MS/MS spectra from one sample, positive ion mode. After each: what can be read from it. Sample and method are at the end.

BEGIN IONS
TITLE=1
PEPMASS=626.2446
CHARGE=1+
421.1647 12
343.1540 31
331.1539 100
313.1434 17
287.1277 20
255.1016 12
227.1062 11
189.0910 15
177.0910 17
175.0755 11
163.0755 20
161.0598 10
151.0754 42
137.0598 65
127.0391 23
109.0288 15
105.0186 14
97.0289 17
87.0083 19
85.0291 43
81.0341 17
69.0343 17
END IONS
C29H40NO14+; most likely C29H36O14 as [M+NH4]+. No structure assigned. CE 27.5.
Possible structures for C29H36O14 [M+NH4]+ (probability): COc1cc(C2Oc3c(OC)cc(CCCO)cc3C2COC2OC(COC(=O)CC(=O)O)C(O)C(O)C2O)ccc1O (in silico) 18%; none of these 82%
Peaks: 343.1540 = C20H23O5+; 331.1539 = C19H23O5+; 313.1434 = C19H21O4+; 287.1277 = C17H19O4+; 255.1016 = C16H15O3+; 227.1062 = C15H15O2+; 189.0910 = C12H13O2+; 177.0910 = C11H13O2+; 175.0755 = C11H11O2+; 163.0755 = C10H11O2+; 161.0598 = C10H9O2+; 151.0754 = C9H11O2+; 137.0598 = C8H9O2+; 127.0391 = C6H7O3+; 109.0288 = C6H5O2+; 105.0186 = C3H5O4+; 97.0289 = C5H5O2+; 87.0083 = C3H3O3+; 85.0291 = C4H5O2+; 81.0341 = C5H5O+; 69.0343 = C4H5O+

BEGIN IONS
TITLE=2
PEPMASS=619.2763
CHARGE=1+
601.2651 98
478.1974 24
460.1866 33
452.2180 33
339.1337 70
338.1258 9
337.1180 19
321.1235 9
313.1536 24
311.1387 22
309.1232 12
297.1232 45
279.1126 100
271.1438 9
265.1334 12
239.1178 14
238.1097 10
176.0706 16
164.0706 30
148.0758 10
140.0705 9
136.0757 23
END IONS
C33H39N4O8+; most likely C33H38N4O8 as [M+H]+. No structure assigned. CE 27.5.
Possible structures for C33H38N4O8 [M+H]+ (probability): C=CC1=C(C)C(Cc2[nH]c(C3c4[nH]c(CC5NC(=O)C(C)=C5CCO)c(C)c4C(=O)C3C(=O)O)c(CCC(=O)O)c2C)NC1=O (in silico) 17%; none of these 83%
Peaks: 601.2651 = C33H37N4O7+ (loss of H2O); 478.1974 = C26H28N3O6+ (loss of C7H11NO2); 460.1866 = C26H26N3O5+ (loss of C7H13NO3); 452.2180 = C25H30N3O5+ (loss of C8H9NO3); 339.1337 = C19H19N2O4+; 337.1180 = C19H17N2O4+; 321.1235 = C19H17N2O3+; 311.1387 = C18H19N2O3+; 309.1232 = C18H17N2O3+; 297.1232 = C17H17N2O3+; 279.1126 = C17H15N2O2+; 271.1438 = C16H19N2O2+; 265.1334 = C17H17N2O+; 239.1178 = C15H15N2O+; 238.1097 = C15H14N2O+•; 176.0706 = C10H10NO2+; 164.0706 = C9H10NO2+; 148.0758 = C9H10NO+; 140.0705 = C7H10NO2+; 136.0757 = C8H10NO+

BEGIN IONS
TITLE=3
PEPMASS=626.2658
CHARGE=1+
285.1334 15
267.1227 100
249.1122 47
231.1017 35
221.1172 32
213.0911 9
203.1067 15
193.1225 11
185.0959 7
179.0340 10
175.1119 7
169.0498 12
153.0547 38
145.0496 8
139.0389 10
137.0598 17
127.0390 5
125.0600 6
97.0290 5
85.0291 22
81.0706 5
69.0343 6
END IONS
C26H44NO16+; most likely C26H40O16 as [M+NH4]+. No structure assigned. CE 27.5.
Peaks: 285.1334 = C14H21O6+; 267.1227 = C14H19O5+; 249.1122 = C14H17O4+; 231.1017 = C14H15O3+; 221.1172 = C13H17O3+; 213.0911 = C14H13O2+; 203.1067 = C13H15O2+; 193.1225 = C12H17O2+; 185.0959 = C13H13O+; 179.0340 = C9H7O4+; 175.1119 = C12H15O+; 169.0498 = C8H9O4+; 153.0547 = C8H9O3+; 145.0496 = C6H9O4+; 139.0389 = C7H7O3+; 137.0598 = C8H9O2+; 127.0390 = C6H7O3+; 125.0600 = C7H9O2+; 97.0290 = C5H5O2+; 85.0291 = C4H5O2+; 81.0706 = C6H9+; 69.0343 = C4H5O+

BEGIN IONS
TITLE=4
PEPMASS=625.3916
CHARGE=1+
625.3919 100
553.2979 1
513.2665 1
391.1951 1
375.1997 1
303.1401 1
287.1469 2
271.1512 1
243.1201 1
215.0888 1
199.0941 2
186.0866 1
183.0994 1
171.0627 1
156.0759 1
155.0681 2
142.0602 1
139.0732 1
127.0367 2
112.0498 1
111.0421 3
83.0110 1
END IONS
C32H58NaO10+; most likely C32H58O10 as [M+Na]+. No structure assigned. CE 27.5.
Possible structures for C32H58O10 [M+Na]+ (probability): Igepal CA, CC(C)(C)CC(C)(C)c1ccc(OCCOCCOCCOCCOCCOCCOCCOCCOCCO)cc1 48%; CCCCCCCCc1ccccc1OCCOCCOCCOCCOCCOCCOCCOCCOCCO 4%; none of these 48%
Peaks: 625.3919 = C32H58NaO10+ (precursor); 553.2979 = C27H46NaO10+ (loss of C5H12); 513.2665 = C24H42NaO10+ (loss of C8H16); 391.1951 = C16H32NaO9+; 375.1997 = C16H32NaO8+; 287.1469 = C12H24NaO6+; 271.1512 = C12H24NaO5+; 243.1201 = C10H20NaO5+; 215.0888 = C8H16NaO5+; 199.0941 = C8H16NaO4+; 183.0994 = C8H16NaO3+; 171.0627 = C6H12NaO4+; 155.0681 = C6H12NaO3+; 139.0732 = C6H12NaO2+; 127.0367 = C4H8NaO3+; 111.0421 = C4H8NaO2+; 83.0110 = C2H4NaO2+

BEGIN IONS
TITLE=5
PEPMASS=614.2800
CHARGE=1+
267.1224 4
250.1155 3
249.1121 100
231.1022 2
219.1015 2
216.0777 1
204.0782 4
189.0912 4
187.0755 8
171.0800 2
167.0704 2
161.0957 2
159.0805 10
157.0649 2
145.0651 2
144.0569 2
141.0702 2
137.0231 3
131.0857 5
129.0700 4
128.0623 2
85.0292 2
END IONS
C29H44NO13+; most likely C29H40O13 as [M+NH4]+. No structure assigned. CE 27.5.
Peaks: 267.1224 = C14H19O5+; 249.1121 = C14H17O4+; 187.0755 = C12H11O2+; 159.0805 = C11H11O+; 131.0857 = C10H11+

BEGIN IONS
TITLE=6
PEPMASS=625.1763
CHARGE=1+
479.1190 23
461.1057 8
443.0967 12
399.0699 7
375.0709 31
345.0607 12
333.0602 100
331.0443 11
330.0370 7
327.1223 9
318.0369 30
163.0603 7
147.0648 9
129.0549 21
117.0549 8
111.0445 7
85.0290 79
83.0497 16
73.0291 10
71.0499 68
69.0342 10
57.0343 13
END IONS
The ion is C28H33O16+. CE 27.5.
Peaks: 479.1190 = C22H23O12+ (loss of C6H10O4); 443.0967 = C22H19O10+ (loss of C6H14O6); 375.0709 = C18H15O9+; 345.0607 = C17H13O8+; 333.0602 = C16H13O8+; 331.0443 = C16H11O8+; 327.1223 = C19H19O5+; 318.0369 = C15H10O8+•; 163.0603 = C6H11O5+; 147.0648 = C6H11O4+; 129.0549 = C6H9O3+; 117.0549 = C5H9O3+; 111.0445 = C6H7O2+; 85.0290 = C4H5O2+; 83.0497 = C5H7O+; 73.0291 = C3H5O2+; 71.0499 = C4H7O+; 69.0342 = C4H5O+; 57.0343 = C3H5O+

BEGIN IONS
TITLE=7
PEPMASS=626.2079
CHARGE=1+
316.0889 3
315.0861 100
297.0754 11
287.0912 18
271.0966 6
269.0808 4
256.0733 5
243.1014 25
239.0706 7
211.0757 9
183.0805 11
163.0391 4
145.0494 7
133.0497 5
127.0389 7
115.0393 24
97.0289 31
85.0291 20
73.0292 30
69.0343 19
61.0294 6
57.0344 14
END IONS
C28H36NO15+; most likely C28H32O15 as [M+NH4]+. No structure assigned. CE 27.5.
Peaks: 315.0861 = C17H15O6+; 297.0754 = C17H13O5+; 287.0912 = C16H15O5+; 271.0966 = C16H15O4+; 243.1014 = C15H15O3+; 239.0706 = C15H11O3+; 211.0757 = C14H11O2+; 183.0805 = C13H11O+; 163.0391 = C9H7O3+; 145.0494 = C6H9O4+; 133.0497 = C5H9O4+; 127.0389 = C6H7O3+; 115.0393 = C5H7O3+; 97.0289 = C5H5O2+; 85.0291 = C4H5O2+; 73.0292 = C3H5O2+; 69.0343 = C4H5O+; 61.0294 = C2H5O2+; 57.0344 = C3H5O+

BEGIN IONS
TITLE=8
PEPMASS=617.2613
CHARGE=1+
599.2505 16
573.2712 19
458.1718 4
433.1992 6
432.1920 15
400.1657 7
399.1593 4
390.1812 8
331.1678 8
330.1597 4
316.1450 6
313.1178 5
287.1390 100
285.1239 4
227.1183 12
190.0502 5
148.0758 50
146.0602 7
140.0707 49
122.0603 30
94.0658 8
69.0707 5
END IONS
C33H37N4O8+; most likely C33H36N4O8 as [M+H]+. No structure assigned. CE 27.5.
Peaks: 599.2505 = C33H35N4O7+ (loss of H2O); 573.2712 = C32H37N4O6+ (loss of CO2); 458.1718 = C26H24N3O5+ (loss of C7H13NO3); 432.1920 = C25H26N3O4+ (loss of C8H11NO4); 400.1657 = C24H22N3O3+; 399.1593 = C26H23O4+; 390.1812 = C23H24N3O3+; 330.1597 = C21H20N3O+; 316.1450 = C20H18N3O+; 313.1178 = C17H17N2O4+; 287.1390 = C16H19N2O3+; 285.1239 = C16H17N2O3+; 227.1183 = C14H15N2O+; 190.0502 = C10H8NO3+; 148.0758 = C9H10NO+; 146.0602 = C9H8NO+; 140.0707 = C7H10NO2+; 122.0603 = C7H8NO+; 94.0658 = C6H8N+; 69.0707 = C5H9+

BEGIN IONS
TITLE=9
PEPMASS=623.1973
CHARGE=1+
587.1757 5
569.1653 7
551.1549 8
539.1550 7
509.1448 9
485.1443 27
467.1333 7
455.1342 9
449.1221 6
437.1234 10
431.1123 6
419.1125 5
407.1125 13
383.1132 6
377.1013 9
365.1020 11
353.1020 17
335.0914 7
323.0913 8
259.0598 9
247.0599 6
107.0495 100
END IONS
C29H35O15+; most likely C29H34O15 as [M+H]+. No structure assigned. CE 27.5.
Peaks: 587.1757 = C29H31O13+ (loss of 2 H2O); 569.1653 = C29H29O12+ (loss of 3 H2O); 551.1549 = C29H27O11+ (loss of H8O4); 539.1550 = C28H27O11+ (loss of CH8O4); 509.1448 = C27H25O10+ (loss of C2H10O5); 485.1443 = C25H25O10+ (loss of C4H10O5); 455.1342 = C24H23O9+ (loss of C5H12O6); 383.1132 = C21H19O7+; 365.1020 = C21H17O6+; 353.1020 = C20H17O6+; 335.0914 = C20H15O5+; 323.0913 = C19H15O5+; 259.0598 = C14H11O5+; 247.0599 = C13H11O5+; 107.0495 = C7H7O+

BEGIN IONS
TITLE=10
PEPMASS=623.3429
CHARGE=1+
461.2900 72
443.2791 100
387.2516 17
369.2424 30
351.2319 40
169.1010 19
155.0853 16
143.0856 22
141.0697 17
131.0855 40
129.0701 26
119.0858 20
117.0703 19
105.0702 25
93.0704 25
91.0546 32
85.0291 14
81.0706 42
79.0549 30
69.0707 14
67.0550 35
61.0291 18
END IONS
The ion is C33H51O11+. CE 27.5.
Peaks: 461.2900 = C27H41O6+ (loss of C6H10O5); 443.2791 = C27H39O5+ (loss of C6H12O6); 369.2424 = C24H33O3+; 351.2319 = C24H31O2+; 169.1010 = C13H13+; 155.0853 = C12H11+; 143.0856 = C11H11+; 141.0697 = C11H9+; 131.0855 = C10H11+; 129.0701 = C10H9+; 119.0858 = C9H11+; 117.0703 = C9H9+; 105.0702 = C8H9+; 93.0704 = C7H9+; 91.0546 = C7H7+; 85.0291 = C4H5O2+; 81.0706 = C6H9+; 79.0549 = C6H7+; 69.0707 = C5H9+; 67.0550 = C5H7+; 61.0291 = C2H5O2+

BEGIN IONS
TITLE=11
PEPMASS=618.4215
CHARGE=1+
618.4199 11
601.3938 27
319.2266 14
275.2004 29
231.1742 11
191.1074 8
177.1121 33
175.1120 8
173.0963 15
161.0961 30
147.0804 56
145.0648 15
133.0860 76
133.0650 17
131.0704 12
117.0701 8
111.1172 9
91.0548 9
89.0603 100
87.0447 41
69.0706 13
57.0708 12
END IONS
C32H60NO10+; most likely C32H56O10 as [M+NH4]+. No structure assigned. CE 27.5.
Peaks: 618.4199 = C32H60NO10+ (precursor); 601.3938 = C32H57O10+ (loss of NH3); 319.2266 = C20H31O3+; 275.2004 = C18H27O2+; 231.1742 = C16H23O+; 191.1074 = C12H15O2+; 177.1121 = C8H17O4+; 175.1120 = C12H15O+; 173.0963 = C12H13O+; 161.0961 = C11H13O+; 147.0804 = C10H11O+; 145.0648 = C10H9O+; 133.0860 = C6H13O3+; 133.0650 = C9H9O+; 131.0704 = C6H11O3+; 117.0701 = C9H9+; 111.1172 = C8H15+; 91.0548 = C7H7+; 89.0603 = C4H9O2+; 87.0447 = C4H7O2+; 69.0706 = C5H9+; 57.0708 = C4H9+

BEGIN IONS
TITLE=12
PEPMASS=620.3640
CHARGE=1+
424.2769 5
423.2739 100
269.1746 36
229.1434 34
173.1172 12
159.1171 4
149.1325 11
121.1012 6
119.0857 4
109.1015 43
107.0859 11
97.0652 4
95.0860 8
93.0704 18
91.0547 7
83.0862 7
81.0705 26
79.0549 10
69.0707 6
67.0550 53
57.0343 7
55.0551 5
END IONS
C30H54NO12+; most likely C30H50O12 as [M+NH4]+. No structure assigned. CE 27.5.
Peaks: 423.2739 = C24H39O6+ (loss of C6H15NO6); 269.1746 = C15H25O4+; 229.1434 = C12H21O4+; 173.1172 = C9H17O3+; 149.1325 = C11H17+; 121.1012 = C9H13+; 109.1015 = C8H13+; 107.0859 = C8H11+; 97.0652 = C6H9O+; 95.0860 = C7H11+; 93.0704 = C7H9+; 91.0547 = C7H7+; 83.0862 = C6H11+; 81.0705 = C6H9+; 79.0549 = C6H7+; 69.0707 = C5H9+; 67.0550 = C5H7+; 57.0343 = C3H5O+; 55.0551 = C4H7+

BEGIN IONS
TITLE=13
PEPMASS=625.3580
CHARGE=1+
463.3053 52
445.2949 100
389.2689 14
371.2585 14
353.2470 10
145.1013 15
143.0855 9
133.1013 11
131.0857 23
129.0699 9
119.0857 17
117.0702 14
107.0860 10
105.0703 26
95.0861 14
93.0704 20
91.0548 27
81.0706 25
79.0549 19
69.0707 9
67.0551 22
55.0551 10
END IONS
The ion is C33H53O11+. CE 27.5.
Peaks: 463.3053 = C27H43O6+ (loss of C6H10O5); 445.2949 = C27H41O5+ (loss of C6H12O6); 389.2689 = C24H37O4+; 371.2585 = C24H35O3+; 353.2470 = C24H33O2+; 145.1013 = C11H13+; 143.0855 = C11H11+; 133.1013 = C10H13+; 131.0857 = C10H11+; 129.0699 = C10H9+; 119.0857 = C9H11+; 117.0702 = C9H9+; 107.0860 = C8H11+; 105.0703 = C8H9+; 95.0861 = C7H11+; 93.0704 = C7H9+; 91.0548 = C7H7+; 81.0706 = C6H9+; 79.0549 = C6H7+; 69.0707 = C5H9+; 67.0551 = C5H7+; 55.0551 = C4H7+

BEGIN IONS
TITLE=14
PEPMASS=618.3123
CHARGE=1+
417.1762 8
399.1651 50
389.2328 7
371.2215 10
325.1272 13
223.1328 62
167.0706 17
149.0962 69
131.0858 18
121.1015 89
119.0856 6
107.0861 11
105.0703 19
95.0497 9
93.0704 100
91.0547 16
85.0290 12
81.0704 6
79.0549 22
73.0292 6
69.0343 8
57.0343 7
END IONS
C29H48NO13+; most likely C29H44O13 as [M+NH4]+. No structure assigned. CE 27.5.
Peaks: 417.1762 = C19H29O10+; 399.1651 = C19H27O9+; 389.2328 = C23H33O5+; 223.1328 = C13H19O3+; 167.0706 = C9H11O3+; 149.0962 = C10H13O+; 131.0858 = C10H11+; 121.1015 = C9H13+; 119.0856 = C9H11+; 107.0861 = C8H11+; 105.0703 = C8H9+; 95.0497 = C6H7O+; 93.0704 = C7H9+; 91.0547 = C7H7+; 85.0290 = C4H5O2+; 81.0704 = C6H9+; 79.0549 = C6H7+; 73.0292 = C3H5O2+; 69.0343 = C4H5O+; 57.0343 = C3H5O+

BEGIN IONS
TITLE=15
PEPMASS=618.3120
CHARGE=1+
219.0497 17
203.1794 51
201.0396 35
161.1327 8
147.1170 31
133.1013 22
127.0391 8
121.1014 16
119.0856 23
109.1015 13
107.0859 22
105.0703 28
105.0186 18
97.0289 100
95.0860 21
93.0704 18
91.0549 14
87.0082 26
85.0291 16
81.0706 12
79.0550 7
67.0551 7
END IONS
C29H48NO13+; most likely C29H44O13 as [M+NH4]+. No structure assigned. CE 27.5.
Peaks: 219.0497 = C8H11O7+; 203.1794 = C15H23+; 201.0396 = C8H9O6+; 161.1327 = C12H17+; 147.1170 = C11H15+; 133.1013 = C10H13+; 127.0391 = C6H7O3+; 121.1014 = C9H13+; 119.0856 = C9H11+; 109.1015 = C8H13+; 107.0859 = C8H11+; 105.0703 = C8H9+; 105.0186 = C3H5O4+; 97.0289 = C5H5O2+; 95.0860 = C7H11+; 93.0704 = C7H9+; 91.0549 = C7H7+; 87.0082 = C3H3O3+; 85.0291 = C4H5O2+; 81.0706 = C6H9+; 79.0550 = C6H7+; 67.0551 = C5H7+

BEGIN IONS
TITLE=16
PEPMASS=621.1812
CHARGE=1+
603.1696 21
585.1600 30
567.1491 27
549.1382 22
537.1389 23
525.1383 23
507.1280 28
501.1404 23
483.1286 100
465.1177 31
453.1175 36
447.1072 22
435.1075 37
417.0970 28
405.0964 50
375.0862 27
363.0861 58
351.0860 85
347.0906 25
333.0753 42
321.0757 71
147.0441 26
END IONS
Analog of Vicenin 2 (O=c1cc(-c2ccc(O)cc2)oc2c(C3OC(CO)C(O)C(O)C3O)c(O)c(C3OC(CO)C(O)C(O)C3O)c(O)c12); mass difference +26.0157, +C2H2. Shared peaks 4, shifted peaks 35. Ion C29H33O15+, neutral C29H32O15. Reads as C2H2 more (two carbons and a double bond). CE 27.5.
Peaks: 603.1696 = C29H31O14+ (loss of H2O); 585.1600 = C29H29O13+ (loss of 2 H2O); 567.1491 = C29H27O12+ (loss of 3 H2O); 549.1382 = C29H25O11+ (loss of H8O4); 537.1389 = C28H25O11+ (loss of CH8O4); 525.1383 = C27H25O11+ (loss of C2H8O4); 507.1280 = C27H23O10+ (loss of C2H10O5); 501.1404 = C25H25O11+ (loss of C4H8O4); 483.1286 = C25H23O10+ (loss of C4H10O5); 453.1175 = C24H21O9+ (loss of C5H12O6); 363.0861 = C21H15O6+; 351.0860 = C20H15O6+; 347.0906 = C21H15O5+; 333.0753 = C20H13O5+; 321.0757 = C19H13O5+; 147.0441 = C9H7O2+

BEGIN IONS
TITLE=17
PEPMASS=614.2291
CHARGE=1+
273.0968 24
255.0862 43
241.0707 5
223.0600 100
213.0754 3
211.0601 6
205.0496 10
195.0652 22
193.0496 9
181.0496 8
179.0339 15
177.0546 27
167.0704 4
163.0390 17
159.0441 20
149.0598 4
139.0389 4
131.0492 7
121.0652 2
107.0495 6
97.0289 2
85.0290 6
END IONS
The ion is C24H40NO17+. CE 27.5.
Peaks: 273.0968 = C12H17O7+; 255.0862 = C12H15O6+; 241.0707 = C11H13O6+; 223.0600 = C11H11O5+; 211.0601 = C10H11O5+; 205.0496 = C11H9O4+; 195.0652 = C10H11O4+; 193.0496 = C10H9O4+; 181.0496 = C9H9O4+; 179.0339 = C9H7O4+; 177.0546 = C10H9O3+; 167.0704 = C9H11O3+; 163.0390 = C9H7O3+; 159.0441 = C10H7O2+; 139.0389 = C7H7O3+; 131.0492 = C9H7O+; 107.0495 = C7H7O+; 85.0290 = C4H5O2+

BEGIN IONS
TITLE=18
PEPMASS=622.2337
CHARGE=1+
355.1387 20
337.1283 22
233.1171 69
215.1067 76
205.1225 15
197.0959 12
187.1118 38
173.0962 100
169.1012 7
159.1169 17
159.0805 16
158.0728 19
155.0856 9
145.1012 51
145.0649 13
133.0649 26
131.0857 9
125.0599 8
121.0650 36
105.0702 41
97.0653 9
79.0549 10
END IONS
C26H40NO16+; most likely C26H36O16 as [M+NH4]+. No structure assigned. CE 27.5.
Peaks: 355.1387 = C17H23O8+; 337.1283 = C17H21O7+; 233.1171 = C14H17O3+; 215.1067 = C14H15O2+; 205.1225 = C13H17O2+; 197.0959 = C14H13O+; 187.1118 = C13H15O+; 173.0962 = C12H13O+; 169.1012 = C13H13+; 159.1169 = C12H15+; 159.0805 = C11H11O+; 158.0728 = C11H10O+•; 155.0856 = C12H11+; 145.1012 = C11H13+; 145.0649 = C10H9O+; 133.0649 = C9H9O+; 131.0857 = C10H11+; 125.0599 = C7H9O2+; 121.0650 = C8H9O+; 105.0702 = C8H9+; 97.0653 = C6H9O+; 79.0549 = C6H7+

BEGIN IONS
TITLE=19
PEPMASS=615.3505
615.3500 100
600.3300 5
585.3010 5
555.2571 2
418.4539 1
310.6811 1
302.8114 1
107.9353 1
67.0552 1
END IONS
Not annotated. CE 27.5.

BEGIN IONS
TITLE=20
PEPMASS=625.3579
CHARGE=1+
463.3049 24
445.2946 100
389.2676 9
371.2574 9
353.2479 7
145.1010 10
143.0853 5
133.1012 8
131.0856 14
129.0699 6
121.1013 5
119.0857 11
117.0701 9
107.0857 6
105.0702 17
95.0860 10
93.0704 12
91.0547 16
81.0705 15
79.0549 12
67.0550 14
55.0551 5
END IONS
The ion is C33H53O11+. CE 27.5.
Peaks: 463.3049 = C27H43O6+ (loss of C6H10O5); 445.2946 = C27H41O5+ (loss of C6H12O6); 389.2676 = C24H37O4+; 371.2574 = C24H35O3+; 353.2479 = C24H33O2+; 145.1010 = C11H13+; 143.0853 = C11H11+; 133.1012 = C10H13+; 131.0856 = C10H11+; 129.0699 = C10H9+; 121.1013 = C9H13+; 119.0857 = C9H11+; 117.0701 = C9H9+; 107.0857 = C8H11+; 105.0702 = C8H9+; 95.0860 = C7H11+; 93.0704 = C7H9+; 91.0547 = C7H7+; 81.0705 = C6H9+; 79.0549 = C6H7+; 67.0550 = C5H7+; 55.0551 = C4H7+

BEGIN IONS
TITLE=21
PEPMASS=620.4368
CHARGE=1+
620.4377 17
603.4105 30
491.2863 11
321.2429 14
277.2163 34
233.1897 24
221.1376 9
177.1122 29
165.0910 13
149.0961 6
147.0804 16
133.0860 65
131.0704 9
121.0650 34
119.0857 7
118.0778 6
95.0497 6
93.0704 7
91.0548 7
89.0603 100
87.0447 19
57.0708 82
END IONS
C32H62NO10+; most likely C32H58O10 as [M+NH4]+. No structure assigned. CE 27.5.
Possible structures for C32H58O10 [M+NH4]+ (probability): Igepal CA, CC(C)(C)CC(C)(C)c1ccc(OCCOCCOCCOCCOCCOCCOCCOCCOCCO)cc1 48%; CCCCCCCCc1ccc(OCCOCCOCCOCCOCCOCCOCCOCCOCCO)cc1 10%; none of these 42%
Peaks: 620.4377 = C32H62NO10+ (precursor); 603.4105 = C32H59O10+ (loss of NH3); 491.2863 = C24H43O10+ (loss of C8H19N); 321.2429 = C20H33O3+; 277.2163 = C18H29O2+; 233.1897 = C16H25O+; 221.1376 = C10H21O5+; 177.1122 = C8H17O4+; 165.0910 = C10H13O2+; 149.0961 = C10H13O+; 147.0804 = C10H11O+; 133.0860 = C6H13O3+; 131.0704 = C6H11O3+; 121.0650 = C8H9O+; 119.0857 = C9H11+; 95.0497 = C6H7O+; 93.0704 = C7H9+; 91.0548 = C7H7+; 89.0603 = C4H9O2+; 87.0447 = C4H7O2+; 57.0708 = C4H9+

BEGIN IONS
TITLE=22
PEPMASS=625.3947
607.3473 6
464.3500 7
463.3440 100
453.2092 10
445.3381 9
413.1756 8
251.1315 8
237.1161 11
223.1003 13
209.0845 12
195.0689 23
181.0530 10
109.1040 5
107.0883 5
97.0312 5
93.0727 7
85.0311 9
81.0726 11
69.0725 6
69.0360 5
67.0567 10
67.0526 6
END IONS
No annotation. CE 27.5.

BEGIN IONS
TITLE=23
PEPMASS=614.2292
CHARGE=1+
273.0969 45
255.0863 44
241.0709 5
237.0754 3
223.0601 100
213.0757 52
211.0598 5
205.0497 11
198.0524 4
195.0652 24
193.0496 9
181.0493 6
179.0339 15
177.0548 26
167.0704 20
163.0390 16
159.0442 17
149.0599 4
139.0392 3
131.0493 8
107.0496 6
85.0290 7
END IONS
The ion is C24H40NO17+. CE 27.5.
Peaks: 273.0969 = C12H17O7+; 255.0863 = C12H15O6+; 241.0709 = C11H13O6+; 223.0601 = C11H11O5+; 213.0757 = C10H13O5+; 211.0598 = C10H11O5+; 205.0497 = C11H9O4+; 195.0652 = C10H11O4+; 193.0496 = C10H9O4+; 181.0493 = C9H9O4+; 179.0339 = C9H7O4+; 177.0548 = C10H9O3+; 167.0704 = C9H11O3+; 163.0390 = C9H7O3+; 159.0442 = C10H7O2+; 149.0599 = C9H9O2+; 131.0493 = C9H7O+; 107.0496 = C7H7O+; 85.0290 = C4H5O2+

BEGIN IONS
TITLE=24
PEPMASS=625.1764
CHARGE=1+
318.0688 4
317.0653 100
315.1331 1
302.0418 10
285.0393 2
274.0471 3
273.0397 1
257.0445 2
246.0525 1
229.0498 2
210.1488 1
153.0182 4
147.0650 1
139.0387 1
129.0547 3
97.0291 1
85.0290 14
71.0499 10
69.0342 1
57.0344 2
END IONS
The ion is C28H33O16+. CE 27.5.
Peaks: 317.0653 = C16H13O7+; 85.0290 = C4H5O2+; 71.0499 = C4H7O+

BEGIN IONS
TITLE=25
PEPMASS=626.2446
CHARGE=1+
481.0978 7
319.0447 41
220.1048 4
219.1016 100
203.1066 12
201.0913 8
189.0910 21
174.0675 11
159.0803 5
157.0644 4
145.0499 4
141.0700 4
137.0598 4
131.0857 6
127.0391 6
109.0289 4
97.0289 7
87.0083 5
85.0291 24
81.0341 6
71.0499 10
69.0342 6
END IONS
C29H40NO14+; most likely C29H36O14 as [M+NH4]+. No structure assigned. CE 27.5.
Peaks: 481.0978 = C21H21O13+ (loss of C8H19NO); 319.0447 = C15H11O8+; 219.1016 = C13H15O3+; 203.1066 = C13H15O2+; 201.0913 = C13H13O2+; 189.0910 = C12H13O2+; 174.0675 = C11H10O2+•; 159.0803 = C11H11O+; 145.0499 = C6H9O4+; 137.0598 = C8H9O2+; 131.0857 = C10H11+; 127.0391 = C6H7O3+; 109.0289 = C6H5O2+; 97.0289 = C5H5O2+; 87.0083 = C3H3O3+; 85.0291 = C4H5O2+; 81.0341 = C5H5O+; 71.0499 = C4H7O+; 69.0342 = C4H5O+

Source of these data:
Species named by the depositors: Ardisia japonica
Instrument: Q Exactive
Project: Reference metabolome of Ardisia japonica, several tissues, redundant spectra removed
